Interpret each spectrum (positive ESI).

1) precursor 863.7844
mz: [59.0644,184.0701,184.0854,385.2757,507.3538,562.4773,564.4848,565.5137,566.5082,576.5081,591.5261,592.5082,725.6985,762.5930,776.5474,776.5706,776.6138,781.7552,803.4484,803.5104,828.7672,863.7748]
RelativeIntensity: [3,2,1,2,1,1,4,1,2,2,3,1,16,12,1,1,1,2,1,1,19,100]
Not annotated. RT = 10.2 min

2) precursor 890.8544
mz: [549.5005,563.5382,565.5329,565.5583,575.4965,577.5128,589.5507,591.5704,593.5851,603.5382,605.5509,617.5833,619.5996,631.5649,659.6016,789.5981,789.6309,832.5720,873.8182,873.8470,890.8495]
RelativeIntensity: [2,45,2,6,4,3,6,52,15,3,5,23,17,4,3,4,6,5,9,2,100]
Tentative composition C57H112NO5+. RT = 11.2 min.
Peaks:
- 890.8495: C57H112NO5+ (precursor)
- 619.5996: C41H79O3+
- 617.5833: C41H77O3+
- 605.5509: C39H73O4+
- 593.5851: C39H77O3+
- 591.5704: C39H75O3+
- 565.5583: C37H73O3+
- 563.5382: C37H71O3+

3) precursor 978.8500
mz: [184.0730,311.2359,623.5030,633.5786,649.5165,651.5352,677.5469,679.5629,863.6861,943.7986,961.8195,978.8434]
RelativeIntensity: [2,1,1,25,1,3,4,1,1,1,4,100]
Level 3: TG 60:7 | C63H108O6 | [M+NH4]+. Only the total of carbons and double bonds is known. RT = 10.7 min.
Peaks:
- 978.8434: C63H112NO6+ (precursor)
- 961.8195: C63H109O6+
- 679.5629: C45H75O4+
- 677.5469: C45H73O4+
- 651.5352: C43H71O4+
- 649.5165: C43H69O4+
- 633.5786: C41H77O4+
- 311.2359: C22H31O+

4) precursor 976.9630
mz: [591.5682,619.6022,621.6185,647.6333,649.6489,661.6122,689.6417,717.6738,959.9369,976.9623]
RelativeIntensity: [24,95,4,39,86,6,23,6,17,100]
Tentative composition C63H126NO5+. RT = 12.3 min.
Peaks:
- 976.9623: C63H126NO5+ (precursor)
- 959.9369: C63H123O5+
- 649.6489: C43H85O3+
- 647.6333: C43H83O3+
- 621.6185: C41H81O3+
- 619.6022: C41H79O3+
- 591.5682: C39H75O3+

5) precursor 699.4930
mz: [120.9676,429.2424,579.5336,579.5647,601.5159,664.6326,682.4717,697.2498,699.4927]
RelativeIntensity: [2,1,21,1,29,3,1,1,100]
Ion C37H73NaO8P+, likely [M+Na]+ of C37H73O8P; structure open. RT = 9.6 min.
Peaks:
- 699.4927: C37H73NaO8P+ (precursor)
- 601.5159: C37H70NaO4+
- 579.5336: C35H72NaO4+
- 120.9676: C2H2O4P+

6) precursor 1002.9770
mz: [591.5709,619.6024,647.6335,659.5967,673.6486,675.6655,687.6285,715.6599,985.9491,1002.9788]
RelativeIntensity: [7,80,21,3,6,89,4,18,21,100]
Ion C65H128NO5+, likely [M+NH4]+ of C65H124O5; structure open. Class: Glycerolipids. RT = 12.4 min.
Peaks:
- 1002.9788: C65H128NO5+ (precursor)
- 985.9491: C65H125O5+
- 675.6655: C45H87O3+
- 673.6486: C45H85O3+
- 647.6335: C43H83O3+
- 619.6024: C41H79O3+
- 591.5709: C39H75O3+

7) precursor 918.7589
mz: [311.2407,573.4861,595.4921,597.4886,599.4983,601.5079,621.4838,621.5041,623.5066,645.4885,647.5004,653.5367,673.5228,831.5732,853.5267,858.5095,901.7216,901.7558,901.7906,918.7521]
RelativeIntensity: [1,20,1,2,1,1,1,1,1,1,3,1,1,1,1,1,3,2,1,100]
Ion C59H100NO6+, likely [M+NH4]+ of C59H96O6; structure open. RT = 9.8 min.
Peaks:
- 918.7521: C59H100NO6+ (precursor)
- 901.7216: C59H97O6+
- 673.5228: C45H69O4+
- 647.5004: C43H67O4+
- 645.4885: C43H65O4+
- 623.5066: C41H67O4+
- 621.4838: C41H65O4+
- 597.4886: C39H65O4+
- 573.4861: C37H65O4+

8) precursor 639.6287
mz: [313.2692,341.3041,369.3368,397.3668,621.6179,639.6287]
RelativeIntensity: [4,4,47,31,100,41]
Ion formula C41H83O4+; adduct and structure open. RT = 9.6 min.
Peaks:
- 639.6287: C41H83O4+ (precursor)
- 621.6179: C41H81O3+
- 397.3668: C25H49O3+
- 369.3368: C23H45O3+
- 341.3041: C21H41O3+

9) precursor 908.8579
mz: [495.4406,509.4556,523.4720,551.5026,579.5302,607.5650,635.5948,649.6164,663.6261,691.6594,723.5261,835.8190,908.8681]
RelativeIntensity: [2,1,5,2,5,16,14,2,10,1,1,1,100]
Tentative: TG 54:0 (C57H110O6, [M+NH4]+). Only the total of carbons and double bonds is known. RT = 11.3 min.
Peaks:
- 908.8681: C57H114NO6+ (precursor)
- 663.6261: C43H83O4+
- 649.6164: C42H81O4+
- 635.5948: C41H79O4+
- 607.5650: C39H75O4+
- 551.5026: C35H67O4+
- 523.4720: C33H63O4+
- 509.4556: C32H61O4+

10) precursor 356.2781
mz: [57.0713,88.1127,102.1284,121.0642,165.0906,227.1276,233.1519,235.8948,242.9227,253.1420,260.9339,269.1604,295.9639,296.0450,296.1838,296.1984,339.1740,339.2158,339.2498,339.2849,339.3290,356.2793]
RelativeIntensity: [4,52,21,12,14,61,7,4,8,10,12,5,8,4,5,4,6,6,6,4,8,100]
Ion formula C20H38NO4+; adduct and structure open. RT = 17.5 min.
Peaks:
- 356.2793: C20H38NO4+ (precursor)
- 227.1276: C12H19O4+
- 165.0906: C10H13O2+
- 121.0642: C8H9O+

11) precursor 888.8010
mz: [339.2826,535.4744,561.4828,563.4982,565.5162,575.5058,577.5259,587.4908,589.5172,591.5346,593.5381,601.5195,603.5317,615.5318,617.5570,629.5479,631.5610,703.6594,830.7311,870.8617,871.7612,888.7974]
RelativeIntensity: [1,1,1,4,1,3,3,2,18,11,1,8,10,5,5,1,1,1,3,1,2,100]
Ion formula C56H106NO6+; adduct and structure open. RT = 10.5 min.
Peaks:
- 888.7974: C56H106NO6+ (precursor)
- 830.7311: C53H98O6+•
- 703.6594: C46H87O4+
- 629.5479: C41H73O4+
- 615.5318: C40H71O4+
- 603.5317: C39H71O4+
- 601.5195: C39H69O4+
- 591.5346: C38H71O4+
- 589.5172: C38H69O4+
- 575.5058: C37H67O4+
- 565.5162: C36H69O4+
- 535.4744: C34H63O4+

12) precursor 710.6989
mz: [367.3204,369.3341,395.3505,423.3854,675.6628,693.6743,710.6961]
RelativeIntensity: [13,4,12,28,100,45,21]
Level 3: C45H88O4 | [M+NH4]+ | DG O-42:1 or isomer. Sum composition; the individual chains are not resolved. RT = 9.9 min.
Peaks:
- 710.6961: C45H92NO4+ (precursor)
- 675.6628: C45H87O3+
- 367.3204: C23H43O3+

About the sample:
Source: Mus musculus
This injection: genotype: db/m; material: retina; enos background: +/+; health: control
Dataset: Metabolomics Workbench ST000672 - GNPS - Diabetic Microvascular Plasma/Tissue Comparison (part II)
